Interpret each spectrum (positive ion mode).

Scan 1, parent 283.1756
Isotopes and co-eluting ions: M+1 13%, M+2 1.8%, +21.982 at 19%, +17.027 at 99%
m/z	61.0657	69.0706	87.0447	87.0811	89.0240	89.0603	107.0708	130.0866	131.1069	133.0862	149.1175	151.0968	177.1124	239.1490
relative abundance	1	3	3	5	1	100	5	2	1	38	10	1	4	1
[M+H]+ of Hexaethylene glycol (C12H26O7); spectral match. OCCOCCOCCOCCOCCOCCO. Elutes at 0.8 min. Collision energy 27.5.
Assigned peaks: m/z 87.0447 C4H7O2+; m/z 89.0603 C4H9O2+ (*CCOCCO); m/z 133.0862 C6H13O3+ (*CCOCCOCCO); m/z 151.0968 C6H15O4+ (*OCCOCCOCCO); m/z 177.1124 C8H17O4+ (*CCOCCOCCOCCO)

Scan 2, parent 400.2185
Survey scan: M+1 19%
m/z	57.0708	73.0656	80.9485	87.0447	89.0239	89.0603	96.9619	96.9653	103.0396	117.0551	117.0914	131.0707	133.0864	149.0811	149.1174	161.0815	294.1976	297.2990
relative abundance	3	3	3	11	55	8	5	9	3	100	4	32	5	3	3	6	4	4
C16H34NO10+; most likely C16H30O10 as [M+NH4]+. No structure assigned. Estimated probability 0.96. Elutes at 0.9 min. Collision energy 27.5.
Assigned peaks: m/z 87.0447 C4H7O2+; m/z 89.0239 C3H5O3+; m/z 89.0603 C4H9O2+; m/z 117.0551 C5H9O3+; m/z 131.0707 C6H11O3+; m/z 133.0864 C6H13O3+; m/z 161.0815 C7H13O4+
Candidates for C16H30O10 [M+NH4]+, with the chance of each: CCOC(=O)OCCOCCOCCOCCOCCOC(=O)OCC (in silico) (0.09); COC(=O)COCCOCCOCCOCCOCCOCC(=O)OC (0.08); something else (0.83)

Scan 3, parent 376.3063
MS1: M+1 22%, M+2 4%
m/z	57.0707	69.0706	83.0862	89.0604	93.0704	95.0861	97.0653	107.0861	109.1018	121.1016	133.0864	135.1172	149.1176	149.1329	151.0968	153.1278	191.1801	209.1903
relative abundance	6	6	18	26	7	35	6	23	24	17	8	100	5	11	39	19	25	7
C20H42NO5+; most likely C20H38O5 as [M+NH4]+. No structure assigned. Estimated probability 0.88. Elutes at 1.0 min. Collision energy 27.5.
Assigned peaks: m/z 57.0707 C4H9+; m/z 69.0706 C5H9+; m/z 83.0862 C6H11+; m/z 93.0704 C7H9+; m/z 95.0861 C7H11+; m/z 97.0653 C6H9O+; m/z 107.0861 C8H11+; m/z 109.1018 C8H13+; m/z 151.0968 C6H15O4+; m/z 153.1278 C10H17O+; m/z 191.1801 C14H23+

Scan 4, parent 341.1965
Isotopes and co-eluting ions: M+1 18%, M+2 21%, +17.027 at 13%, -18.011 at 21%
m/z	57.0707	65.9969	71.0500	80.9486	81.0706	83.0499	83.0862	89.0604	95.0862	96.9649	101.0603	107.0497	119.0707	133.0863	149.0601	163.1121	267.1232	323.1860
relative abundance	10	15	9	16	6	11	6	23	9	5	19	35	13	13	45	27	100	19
Composition C18H29O6+; not identified further. Estimated probability 1.00. Elutes at 1.1 min. Collision energy 27.5.
Assigned peaks: m/z 57.0707 C4H9+; m/z 71.0500 C4H7O+; m/z 81.0706 C6H9+; m/z 83.0499 C5H7O+; m/z 83.0862 C6H11+; m/z 89.0604 C4H9O2+; m/z 95.0862 C7H11+; m/z 101.0603 C5H9O2+; m/z 107.0497 C7H7O+; m/z 119.0707 C5H11O3+; m/z 133.0863 C6H13O3+; m/z 149.0601 C9H9O2+; m/z 163.1121 C11H15O+; m/z 267.1232 C14H19O5+; m/z 323.1860 C18H27O5+

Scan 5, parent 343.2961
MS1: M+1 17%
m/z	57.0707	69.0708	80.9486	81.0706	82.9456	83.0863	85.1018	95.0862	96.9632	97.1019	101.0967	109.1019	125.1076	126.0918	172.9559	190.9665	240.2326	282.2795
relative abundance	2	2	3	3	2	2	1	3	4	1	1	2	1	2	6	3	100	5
C19H39N2O3, [M]+: Lauramidopropyl betaine or an isomer (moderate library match). CCCCCCCCCCCC(=O)NCCC[N+](C)(C)CC(=O)O The spectrum does not place double bonds or branches. Elutes at 1.1 min. Collision energy 27.5.
Assigned peaks: m/z 57.0707 C4H9+; m/z 85.1018 C6H13+; m/z 95.0862 C7H11+; m/z 109.1019 C8H13+; m/z 240.2326 C15H30NO+

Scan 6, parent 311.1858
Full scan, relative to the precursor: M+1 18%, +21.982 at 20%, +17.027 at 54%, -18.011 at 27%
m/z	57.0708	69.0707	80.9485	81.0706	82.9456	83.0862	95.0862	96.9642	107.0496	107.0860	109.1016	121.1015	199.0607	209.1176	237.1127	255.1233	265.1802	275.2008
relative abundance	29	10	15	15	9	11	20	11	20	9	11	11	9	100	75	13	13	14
Tentative composition C17H27O5+. Estimated probability 0.89. Elutes at 1.1 min. Collision energy 27.5.
Assigned peaks: m/z 57.0708 C4H9+; m/z 69.0707 C5H9+; m/z 81.0706 C6H9+; m/z 83.0862 C6H11+; m/z 95.0862 C7H11+; m/z 107.0496 C7H7O+; m/z 107.0860 C8H11+; m/z 109.1016 C8H13+; m/z 199.0607 C9H11O5+; m/z 209.1176 C12H17O3+; m/z 237.1127 C13H17O4+; m/z 255.1233 C13H19O5+; m/z 265.1802 C16H25O3+

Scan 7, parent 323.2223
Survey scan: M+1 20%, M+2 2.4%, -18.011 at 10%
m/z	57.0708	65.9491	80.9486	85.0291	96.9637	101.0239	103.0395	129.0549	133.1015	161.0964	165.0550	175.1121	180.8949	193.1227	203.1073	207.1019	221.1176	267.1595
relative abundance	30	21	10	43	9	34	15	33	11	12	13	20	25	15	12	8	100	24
C19H31O4+; most likely C19H30O4 as [M+H]+. No structure assigned. Estimated probability 0.74. Elutes at 1.4 min. Collision energy 27.5.
Assigned peaks: m/z 57.0708 C4H9+; m/z 85.0291 C4H5O2+; m/z 101.0239 C4H5O3+; m/z 103.0395 C4H7O3+; m/z 129.0549 C6H9O3+; m/z 133.1015 C10H13+; m/z 161.0964 C11H13O+; m/z 165.0550 C9H9O3+; m/z 175.1121 C12H15O+; m/z 193.1227 C12H17O2+; m/z 207.1019 C12H15O3+; m/z 221.1176 C13H17O3+; m/z 267.1595 C15H23O4+

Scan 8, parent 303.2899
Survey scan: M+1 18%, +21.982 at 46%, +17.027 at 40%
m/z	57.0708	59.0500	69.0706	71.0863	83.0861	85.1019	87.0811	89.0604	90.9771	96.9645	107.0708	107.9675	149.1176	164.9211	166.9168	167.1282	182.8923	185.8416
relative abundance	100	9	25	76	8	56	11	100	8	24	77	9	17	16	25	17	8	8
C18H39O3+; most likely C18H38O3 as [M+H]+. No structure assigned. Likely class: Organooxygen compounds. Estimated probability 0.98. Elutes at 4.8 min. Collision energy 27.5.
Assigned peaks: m/z 57.0708 C4H9+; m/z 59.0500 C3H7O+; m/z 69.0706 C5H9+; m/z 71.0863 C5H11+; m/z 83.0861 C6H11+; m/z 85.1019 C6H13+; m/z 87.0811 C5H11O+; m/z 107.0708 C4H11O3+
Candidates for C18H38O3 [M+H]+, with the chance of each: 2-(2-tetradecoxyethoxy)ethanol, CCCCCCCCCCCCCCOCCOCCO (0.49); something else (0.51)

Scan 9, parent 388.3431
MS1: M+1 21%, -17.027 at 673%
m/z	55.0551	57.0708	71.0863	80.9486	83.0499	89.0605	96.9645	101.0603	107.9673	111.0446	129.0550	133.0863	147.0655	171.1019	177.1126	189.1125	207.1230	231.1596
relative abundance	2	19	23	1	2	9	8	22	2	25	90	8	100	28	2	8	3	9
Composition C22H46NO4+; not identified further. Estimated probability 1.00. Elutes at 5.6 min. Collision energy 27.5.
Assigned peaks: m/z 57.0708 C4H9+; m/z 71.0863 C5H11+; m/z 101.0603 C5H9O2+; m/z 111.0446 C6H7O2+; m/z 129.0550 C6H9O3+; m/z 147.0655 C6H11O4+; m/z 171.1019 C9H15O3+; m/z 189.1125 C9H17O4+; m/z 231.1596 C12H23O4+

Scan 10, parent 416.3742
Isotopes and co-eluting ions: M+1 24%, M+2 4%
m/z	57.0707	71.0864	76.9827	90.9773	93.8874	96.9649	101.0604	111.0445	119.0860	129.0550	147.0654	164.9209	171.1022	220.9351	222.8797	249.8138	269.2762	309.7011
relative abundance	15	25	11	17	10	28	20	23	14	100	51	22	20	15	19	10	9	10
C24H50NO4+; most likely C24H46O4 as [M+NH4]+. No structure assigned. Estimated probability 0.95. Elutes at 5.7 min. Collision energy 27.5.
Assigned peaks: m/z 57.0707 C4H9+; m/z 71.0864 C5H11+; m/z 101.0604 C5H9O2+; m/z 111.0445 C6H7O2+; m/z 119.0860 C9H11+; m/z 129.0550 C6H9O3+; m/z 147.0654 C6H11O4+; m/z 171.1022 C9H15O3+
Candidates for C24H46O4 [M+NH4]+, with the chance of each: 1-O-pentadecyl 6-O-propan-2-yl hexanedioate, CCCCCCCCCCCCCCCOC(=O)CCCCC(=O)OC(C)C (0.16); bis(2-ethylheptyl) hexanedioate, CCCCCC(CC)COC(=O)CCCCC(=O)OCC(CC)CCCCC (in silico) (0.03); something else (0.81)

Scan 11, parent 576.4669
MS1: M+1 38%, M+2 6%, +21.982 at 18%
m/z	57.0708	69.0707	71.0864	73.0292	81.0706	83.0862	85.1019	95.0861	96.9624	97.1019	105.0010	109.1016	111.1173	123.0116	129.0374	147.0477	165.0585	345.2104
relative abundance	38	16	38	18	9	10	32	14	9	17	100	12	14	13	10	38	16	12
Tentative composition C32H66NO5S+. Estimated probability 0.70. Elutes at 8.3 min. Collision energy 27.5.
Assigned peaks: m/z 57.0708 C4H9+; m/z 69.0707 C5H9+; m/z 71.0864 C5H11+; m/z 73.0292 C3H5O2+; m/z 81.0706 C6H9+; m/z 83.0862 C6H11+; m/z 85.1019 C6H13+; m/z 95.0861 C7H11+; m/z 97.1019 C7H13+; m/z 105.0010 C3H5O2S+; m/z 109.1016 C8H13+; m/z 111.1173 C8H15+; m/z 123.0116 C3H7O3S+; m/z 129.0374 C6H9OS+; m/z 147.0477 C6H11O2S+; m/z 165.0585 C6H13O3S+

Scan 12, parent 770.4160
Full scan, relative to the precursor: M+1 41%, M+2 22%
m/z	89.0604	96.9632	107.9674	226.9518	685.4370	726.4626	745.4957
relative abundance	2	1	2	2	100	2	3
Not annotated. Elutes at 10.6 min. Collision energy 27.5.

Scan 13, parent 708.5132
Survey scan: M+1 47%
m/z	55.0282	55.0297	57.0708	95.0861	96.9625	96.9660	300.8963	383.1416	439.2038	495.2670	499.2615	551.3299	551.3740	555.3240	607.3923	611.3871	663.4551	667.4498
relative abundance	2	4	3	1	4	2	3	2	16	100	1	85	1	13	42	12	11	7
No annotation. Elutes at 11.2 min. Collision energy 27.5.

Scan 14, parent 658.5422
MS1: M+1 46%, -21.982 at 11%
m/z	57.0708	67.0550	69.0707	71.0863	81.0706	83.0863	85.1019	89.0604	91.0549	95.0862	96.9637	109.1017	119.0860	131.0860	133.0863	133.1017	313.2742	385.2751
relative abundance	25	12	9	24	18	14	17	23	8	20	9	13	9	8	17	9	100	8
C41H72NO5+; most likely C41H68O5 as [M+NH4]+. No structure assigned. Likely class: Glycerolipids. Estimated probability 0.99. Elutes at 11.5 min. Collision energy 27.5.
Assigned peaks: m/z 57.0708 C4H9+; m/z 67.0550 C5H7+; m/z 69.0707 C5H9+; m/z 71.0863 C5H11+; m/z 81.0706 C6H9+; m/z 83.0863 C6H11+; m/z 85.1019 C6H13+; m/z 91.0549 C7H7+; m/z 95.0862 C7H11+; m/z 109.1017 C8H13+; m/z 119.0860 C9H11+; m/z 131.0860 C10H11+; m/z 133.1017 C10H13+; m/z 313.2742 C19H37O3+; m/z 385.2751 C25H37O3+

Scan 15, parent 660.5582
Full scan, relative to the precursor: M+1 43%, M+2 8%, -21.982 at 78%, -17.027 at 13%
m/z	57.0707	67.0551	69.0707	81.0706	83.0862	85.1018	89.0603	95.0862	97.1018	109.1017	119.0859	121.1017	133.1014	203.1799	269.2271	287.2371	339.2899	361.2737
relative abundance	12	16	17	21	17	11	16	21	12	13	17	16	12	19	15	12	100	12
C41H74NO5+; most likely C41H70O5 as [M+NH4]+. No structure assigned. Estimated probability 0.99. Elutes at 11.9 min. Collision energy 27.5.
Assigned peaks: m/z 57.0707 C4H9+; m/z 67.0551 C5H7+; m/z 69.0707 C5H9+; m/z 81.0706 C6H9+; m/z 83.0862 C6H11+; m/z 85.1018 C6H13+; m/z 95.0862 C7H11+; m/z 97.1018 C7H13+; m/z 109.1017 C8H13+; m/z 119.0859 C9H11+; m/z 133.1014 C10H13+; m/z 203.1799 C15H23+; m/z 269.2271 C20H29+; m/z 339.2899 C21H39O3+

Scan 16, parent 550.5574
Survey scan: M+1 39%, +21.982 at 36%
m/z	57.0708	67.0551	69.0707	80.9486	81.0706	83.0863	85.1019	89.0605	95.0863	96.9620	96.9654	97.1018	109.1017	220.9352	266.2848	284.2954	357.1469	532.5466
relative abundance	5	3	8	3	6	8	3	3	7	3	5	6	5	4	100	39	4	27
Composition C36H72NO2+; not identified further. Estimated probability 0.98. Elutes at 12.5 min. Collision energy 27.5.
Assigned peaks: m/z 57.0708 C4H9+; m/z 69.0707 C5H9+; m/z 81.0706 C6H9+; m/z 83.0863 C6H11+; m/z 95.0863 C7H11+; m/z 97.1018 C7H13+; m/z 109.1017 C8H13+; m/z 266.2848 C18H36N+; m/z 284.2954 C18H38NO+; m/z 532.5466 C36H70NO+

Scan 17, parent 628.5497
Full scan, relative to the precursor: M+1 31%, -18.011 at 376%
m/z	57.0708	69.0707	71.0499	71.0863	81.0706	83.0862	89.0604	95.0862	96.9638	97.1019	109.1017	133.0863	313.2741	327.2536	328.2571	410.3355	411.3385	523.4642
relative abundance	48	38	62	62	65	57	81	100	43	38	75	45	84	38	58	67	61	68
Composition C37H74NO6+; not identified further. Estimated probability 0.95. Elutes at 12.5 min. Collision energy 27.5.
Assigned peaks: m/z 57.0708 C4H9+; m/z 69.0707 C5H9+; m/z 71.0499 C4H7O+; m/z 71.0863 C5H11+; m/z 81.0706 C6H9+; m/z 83.0862 C6H11+; m/z 95.0862 C7H11+; m/z 97.1019 C7H13+; m/z 109.1017 C8H13+; m/z 327.2536 C19H35O4+

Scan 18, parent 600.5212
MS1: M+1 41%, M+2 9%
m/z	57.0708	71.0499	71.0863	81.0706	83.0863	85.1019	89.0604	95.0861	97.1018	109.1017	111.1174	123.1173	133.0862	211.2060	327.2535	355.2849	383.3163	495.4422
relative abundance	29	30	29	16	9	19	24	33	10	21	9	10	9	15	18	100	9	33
C35H70NO6+; most likely C35H66O6 as [M+NH4]+. No structure assigned. Estimated probability 0.98. Elutes at 12.6 min. Collision energy 27.5.
Assigned peaks: m/z 57.0708 C4H9+; m/z 71.0499 C4H7O+; m/z 71.0863 C5H11+; m/z 81.0706 C6H9+; m/z 83.0863 C6H11+; m/z 85.1019 C6H13+; m/z 95.0861 C7H11+; m/z 97.1018 C7H13+; m/z 109.1017 C8H13+; m/z 111.1174 C8H15+; m/z 211.2060 C14H27O+; m/z 327.2535 C19H35O4+; m/z 355.2849 C21H39O4+; m/z 383.3163 C23H43O4+; m/z 495.4422 C31H59O4+

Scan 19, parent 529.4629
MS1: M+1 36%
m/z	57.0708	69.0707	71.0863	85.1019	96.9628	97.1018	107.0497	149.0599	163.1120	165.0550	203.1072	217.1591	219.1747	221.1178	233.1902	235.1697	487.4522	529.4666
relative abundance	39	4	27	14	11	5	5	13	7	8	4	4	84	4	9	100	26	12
Tentative composition C35H61O3+. Estimated probability 0.69. Elutes at 12.7 min. Collision energy 27.5.
Assigned peaks: m/z 57.0708 C4H9+; m/z 69.0707 C5H9+; m/z 71.0863 C5H11+; m/z 85.1019 C6H13+; m/z 97.1018 C7H13+; m/z 107.0497 C7H7O+; m/z 149.0599 C9H9O2+; m/z 163.1120 C11H15O+; m/z 165.0550 C9H9O3+; m/z 219.1747 C15H23O+; m/z 233.1902 C16H25O+; m/z 235.1697 C15H23O2+; m/z 487.4522 C33H59O2+; m/z 529.4666 C35H61O3+ (precursor)
Candidates, with the chance of each: CCCCCCCCCCCCCCCCCCOC(=O)CC(O)c1cc(C(C)(C)C)c(O)c(C(C)(C)C)c1 as [M+H-H2O]+ (0.30); CCCCCCCCCCCCCCCCCCOC(=O)C=Cc1cc(C(C)(C)C)c(O)c(C(C)(C)C)c1 as [M+H]+ (0.12); something else (0.58)

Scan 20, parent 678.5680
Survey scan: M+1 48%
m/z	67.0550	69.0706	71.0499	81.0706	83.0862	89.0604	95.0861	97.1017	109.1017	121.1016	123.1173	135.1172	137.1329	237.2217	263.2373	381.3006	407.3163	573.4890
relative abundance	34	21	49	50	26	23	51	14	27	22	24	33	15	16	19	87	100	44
C41H76NO6+; most likely C41H72O6 as [M+NH4]+. No structure assigned. Likely class: Glycerolipids. Estimated probability 0.97. Elutes at 12.8 min. Collision energy 27.5.
Assigned peaks: m/z 67.0550 C5H7+; m/z 69.0706 C5H9+; m/z 71.0499 C4H7O+; m/z 81.0706 C6H9+; m/z 83.0862 C6H11+; m/z 95.0861 C7H11+; m/z 97.1017 C7H13+; m/z 109.1017 C8H13+; m/z 237.2217 C16H29O+; m/z 381.3006 C23H41O4+; m/z 407.3163 C25H43O4+; m/z 573.4890 C37H65O4+

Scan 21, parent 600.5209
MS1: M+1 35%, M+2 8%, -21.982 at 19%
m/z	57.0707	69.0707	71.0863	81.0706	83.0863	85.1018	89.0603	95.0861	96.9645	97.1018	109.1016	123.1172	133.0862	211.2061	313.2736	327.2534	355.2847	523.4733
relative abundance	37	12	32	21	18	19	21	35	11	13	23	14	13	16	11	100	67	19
C35H70NO6+; most likely C35H66O6 as [M+NH4]+. No structure assigned. Estimated probability 0.98. Elutes at 12.9 min. Collision energy 27.5.
Assigned peaks: m/z 57.0707 C4H9+; m/z 69.0707 C5H9+; m/z 71.0863 C5H11+; m/z 81.0706 C6H9+; m/z 83.0863 C6H11+; m/z 85.1018 C6H13+; m/z 95.0861 C7H11+; m/z 97.1018 C7H13+; m/z 109.1016 C8H13+; m/z 211.2061 C14H27O+; m/z 327.2534 C19H35O4+; m/z 523.4733 C33H63O4+

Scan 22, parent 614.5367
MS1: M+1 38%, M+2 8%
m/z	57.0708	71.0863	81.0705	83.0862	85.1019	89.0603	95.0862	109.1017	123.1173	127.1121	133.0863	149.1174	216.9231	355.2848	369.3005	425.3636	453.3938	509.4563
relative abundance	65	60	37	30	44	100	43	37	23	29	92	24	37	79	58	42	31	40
Lipid: TG 33:0 (C36H68O6, [M+NH4]+). Elutes at 13.0 min. Collision energy 27.5.
Assigned peaks: m/z 57.0708 C4H9+; m/z 71.0863 C5H11+; m/z 81.0705 C6H9+; m/z 83.0862 C6H11+; m/z 85.1019 C6H13+; m/z 95.0862 C7H11+; m/z 109.1017 C8H13+; m/z 127.1121 C8H15O+; m/z 369.3005 C22H41O4+; m/z 425.3636 C26H49O4+

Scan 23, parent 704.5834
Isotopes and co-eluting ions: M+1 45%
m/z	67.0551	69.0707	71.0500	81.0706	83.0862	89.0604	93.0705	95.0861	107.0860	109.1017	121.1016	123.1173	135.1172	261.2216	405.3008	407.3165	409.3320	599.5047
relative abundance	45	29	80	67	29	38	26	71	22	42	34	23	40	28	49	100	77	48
C43H78NO6+; most likely C43H74O6 as [M+NH4]+. No structure assigned. Likely class: Glycerolipids. Estimated probability 0.98. Elutes at 13.1 min. Collision energy 27.5.
Assigned peaks: m/z 67.0551 C5H7+; m/z 69.0707 C5H9+; m/z 71.0500 C4H7O+; m/z 81.0706 C6H9+; m/z 83.0862 C6H11+; m/z 93.0705 C7H9+; m/z 95.0861 C7H11+; m/z 107.0860 C8H11+; m/z 109.1017 C8H13+; m/z 405.3008 C25H41O4+; m/z 407.3165 C25H43O4+; m/z 409.3320 C25H45O4+; m/z 599.5047 C39H67O4+

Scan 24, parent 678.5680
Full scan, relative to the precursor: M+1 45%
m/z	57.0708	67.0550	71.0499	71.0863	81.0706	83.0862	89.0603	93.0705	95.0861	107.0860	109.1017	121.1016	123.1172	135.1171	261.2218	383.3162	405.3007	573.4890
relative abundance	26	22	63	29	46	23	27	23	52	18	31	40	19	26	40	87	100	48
C41H76NO6+; most likely C41H72O6 as [M+NH4]+. No structure assigned. Estimated probability 0.98. Elutes at 13.2 min. Collision energy 27.5.
Assigned peaks: m/z 57.0708 C4H9+; m/z 67.0550 C5H7+; m/z 71.0499 C4H7O+; m/z 71.0863 C5H11+; m/z 81.0706 C6H9+; m/z 83.0862 C6H11+; m/z 93.0705 C7H9+; m/z 95.0861 C7H11+; m/z 107.0860 C8H11+; m/z 109.1017 C8H13+; m/z 261.2218 C18H29O+; m/z 383.3162 C23H43O4+; m/z 405.3007 C25H41O4+; m/z 573.4890 C37H65O4+

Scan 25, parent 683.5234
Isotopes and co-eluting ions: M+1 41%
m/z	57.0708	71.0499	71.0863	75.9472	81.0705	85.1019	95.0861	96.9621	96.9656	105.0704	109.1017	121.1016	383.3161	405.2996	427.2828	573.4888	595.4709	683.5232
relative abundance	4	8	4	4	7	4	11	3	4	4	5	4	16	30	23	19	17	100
C41H72NaO6+; most likely C41H72O6 as [M+Na]+. No structure assigned. Likely class: Glycerolipids. Estimated probability 0.93. Elutes at 13.2 min. Collision energy 27.5.
Assigned peaks: m/z 57.0708 C4H9+; m/z 71.0499 C4H7O+; m/z 71.0863 C5H11+; m/z 81.0705 C6H9+; m/z 85.1019 C6H13+; m/z 95.0861 C7H11+; m/z 105.0704 C8H9+; m/z 109.1017 C8H13+; m/z 405.2996 C23H42NaO4+; m/z 427.2828 C25H40NaO4+; m/z 595.4709 C37H64NaO4+; m/z 683.5232 C41H72NaO6+ (precursor)

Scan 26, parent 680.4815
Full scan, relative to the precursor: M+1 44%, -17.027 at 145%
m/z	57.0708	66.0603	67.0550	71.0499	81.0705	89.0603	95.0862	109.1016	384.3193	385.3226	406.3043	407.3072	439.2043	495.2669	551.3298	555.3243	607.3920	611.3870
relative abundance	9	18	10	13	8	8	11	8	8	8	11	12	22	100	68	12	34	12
Composition C42H67NO4P+; not identified further. This ion alone may not settle the call. Estimated probability 0.97. Elutes at 13.2 min. Collision energy 27.5.
Assigned peaks: m/z 57.0708 C4H9+; m/z 67.0550 C5H7+; m/z 71.0499 C4H7O+; m/z 81.0705 C6H9+; m/z 95.0862 C7H11+; m/z 109.1016 C8H13+; m/z 439.2043 C26H32O4P+; m/z 495.2669 C30H40O4P+; m/z 551.3298 C34H48O4P+; m/z 607.3920 C38H56O4P+

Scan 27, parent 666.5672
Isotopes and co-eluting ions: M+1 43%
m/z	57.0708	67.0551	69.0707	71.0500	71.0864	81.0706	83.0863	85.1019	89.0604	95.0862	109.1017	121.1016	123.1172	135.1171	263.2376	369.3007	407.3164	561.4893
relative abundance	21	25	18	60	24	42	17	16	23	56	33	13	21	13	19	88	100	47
C40H76NO6+; most likely C40H72O6 as [M+NH4]+. No structure assigned. Estimated probability 0.97. Elutes at 13.5 min. Collision energy 27.5.
Assigned peaks: m/z 57.0708 C4H9+; m/z 67.0551 C5H7+; m/z 69.0707 C5H9+; m/z 71.0500 C4H7O+; m/z 71.0864 C5H11+; m/z 81.0706 C6H9+; m/z 83.0863 C6H11+; m/z 85.1019 C6H13+; m/z 95.0862 C7H11+; m/z 109.1017 C8H13+; m/z 263.2376 C18H31O+; m/z 369.3007 C22H41O4+; m/z 407.3164 C25H43O4+; m/z 561.4893 C36H65O4+

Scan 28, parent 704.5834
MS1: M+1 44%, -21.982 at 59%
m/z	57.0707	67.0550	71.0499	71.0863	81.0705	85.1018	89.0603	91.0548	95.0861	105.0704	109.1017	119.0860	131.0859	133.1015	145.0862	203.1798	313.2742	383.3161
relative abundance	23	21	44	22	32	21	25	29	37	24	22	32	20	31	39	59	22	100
C43H78NO6+; most likely C43H74O6 as [M+NH4]+. No structure assigned. Estimated probability 0.98. Elutes at 13.8 min. Collision energy 27.5.
Assigned peaks: m/z 57.0707 C4H9+; m/z 67.0550 C5H7+; m/z 71.0499 C4H7O+; m/z 71.0863 C5H11+; m/z 81.0705 C6H9+; m/z 85.1018 C6H13+; m/z 91.0548 C7H7+; m/z 95.0861 C7H11+; m/z 105.0704 C8H9+; m/z 109.1017 C8H13+; m/z 119.0860 C9H11+; m/z 131.0859 C10H11+; m/z 133.1015 C10H13+; m/z 145.0862 C7H13O3+; m/z 203.1798 C15H23+; m/z 313.2742 C19H37O3+; m/z 383.3161 C23H43O4+

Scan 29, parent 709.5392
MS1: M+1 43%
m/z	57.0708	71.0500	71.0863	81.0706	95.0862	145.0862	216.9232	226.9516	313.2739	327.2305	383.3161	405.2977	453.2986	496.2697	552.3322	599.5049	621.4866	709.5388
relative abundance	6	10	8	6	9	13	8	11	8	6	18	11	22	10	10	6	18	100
Tentative composition C43H74NaO6+. Elutes at 13.8 min. Collision energy 27.5.
Assigned peaks: m/z 57.0708 C4H9+; m/z 71.0500 C4H7O+; m/z 71.0863 C5H11+; m/z 81.0706 C6H9+; m/z 95.0862 C7H11+; m/z 145.0862 C7H13O3+; m/z 327.2305 C20H32NaO2+; m/z 383.3161 C21H44NaO4+; m/z 453.2986 C27H42NaO4+; m/z 621.4866 C39H66NaO4+; m/z 709.5388 C43H74NaO6+ (precursor)

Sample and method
Sample origin: Homo sapiens
Mass spectrometer: Thermo Q Exactive Orbitrap
Preparation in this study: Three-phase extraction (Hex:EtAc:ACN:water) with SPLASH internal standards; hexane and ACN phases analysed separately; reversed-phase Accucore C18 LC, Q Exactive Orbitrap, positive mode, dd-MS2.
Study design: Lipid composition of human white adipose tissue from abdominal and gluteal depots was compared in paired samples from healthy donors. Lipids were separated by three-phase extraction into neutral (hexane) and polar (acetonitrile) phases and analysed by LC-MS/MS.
Extract: hexane phase (neutral lipids)
Clinical group: healthy
Material: adipose tissue
Run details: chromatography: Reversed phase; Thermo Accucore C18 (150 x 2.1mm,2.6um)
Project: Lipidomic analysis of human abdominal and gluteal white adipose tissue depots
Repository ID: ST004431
